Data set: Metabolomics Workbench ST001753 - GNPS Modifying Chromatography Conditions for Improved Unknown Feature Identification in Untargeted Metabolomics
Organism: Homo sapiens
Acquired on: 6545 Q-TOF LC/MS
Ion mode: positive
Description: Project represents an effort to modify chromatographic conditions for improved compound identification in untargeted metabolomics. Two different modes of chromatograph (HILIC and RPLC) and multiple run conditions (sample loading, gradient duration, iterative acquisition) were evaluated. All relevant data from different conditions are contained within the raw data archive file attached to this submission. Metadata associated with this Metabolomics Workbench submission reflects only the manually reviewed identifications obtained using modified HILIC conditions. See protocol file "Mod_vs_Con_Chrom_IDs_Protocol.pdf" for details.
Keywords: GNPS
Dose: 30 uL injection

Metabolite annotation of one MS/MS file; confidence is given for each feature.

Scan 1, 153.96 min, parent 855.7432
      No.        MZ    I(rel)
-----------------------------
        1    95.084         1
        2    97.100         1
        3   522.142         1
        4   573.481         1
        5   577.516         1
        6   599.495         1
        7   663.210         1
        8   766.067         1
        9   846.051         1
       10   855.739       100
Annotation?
Unassigned.

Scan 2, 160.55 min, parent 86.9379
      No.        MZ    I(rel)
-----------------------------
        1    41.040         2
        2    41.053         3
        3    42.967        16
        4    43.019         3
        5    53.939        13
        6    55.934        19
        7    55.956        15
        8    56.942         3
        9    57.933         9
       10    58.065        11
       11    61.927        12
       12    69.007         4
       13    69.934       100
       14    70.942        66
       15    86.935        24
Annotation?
No annotation.

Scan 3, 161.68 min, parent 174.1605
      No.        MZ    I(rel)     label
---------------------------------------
        1    46.066         8  C2H8N+
        2    57.935         6
        3    58.065        28  C3H8N+
        4    59.930         3
        5    70.064         3
        6    72.045         4
        7    72.080         3
        8    72.938         5
        9    84.046         3
       10    84.081        24 C5H10N+ (C3H10N2O lost)
       11    86.097        34 C5H12N+ (C3H8N2O lost)
       12    98.985        12
       13   100.947         1
       14   112.968         1
       15   129.102       100 C6H13N2O+ (C2H7N lost)
       16   129.173         3
       17   132.903         7
       18   138.914         2
Which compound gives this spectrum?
The ion is C8H20N3O+.
Possible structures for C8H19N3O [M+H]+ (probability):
1-[3-(dimethylamino)propyl]-3-ethylurea, CCNC(=O)NCCCN(C)C, p=0.19
other, p=0.81

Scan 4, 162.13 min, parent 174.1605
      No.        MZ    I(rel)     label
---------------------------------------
        1    44.050         6  C2H6N+
        2    56.942         1
        3    56.964         6
        4    58.065        13  C3H8N+
        5    70.064         4
        6    84.080         2
        7    86.059         7 C4H8NO+ (C4H12N2 lost)
        8    86.097        13 C5H12N+ (C3H8N2O lost)
        9    96.933         1
       10   100.956        10
       11   103.122         9
       12   128.141         4
       13   129.102       100 C6H13N2O+ (C2H7N lost)
       14   132.899         2
Best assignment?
The ion is C8H20N3O+.
Possible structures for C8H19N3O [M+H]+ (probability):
1-[3-(dimethylamino)propyl]-3-ethylurea, CCNC(=O)NCCCN(C)C, p=0.20
other, p=0.80
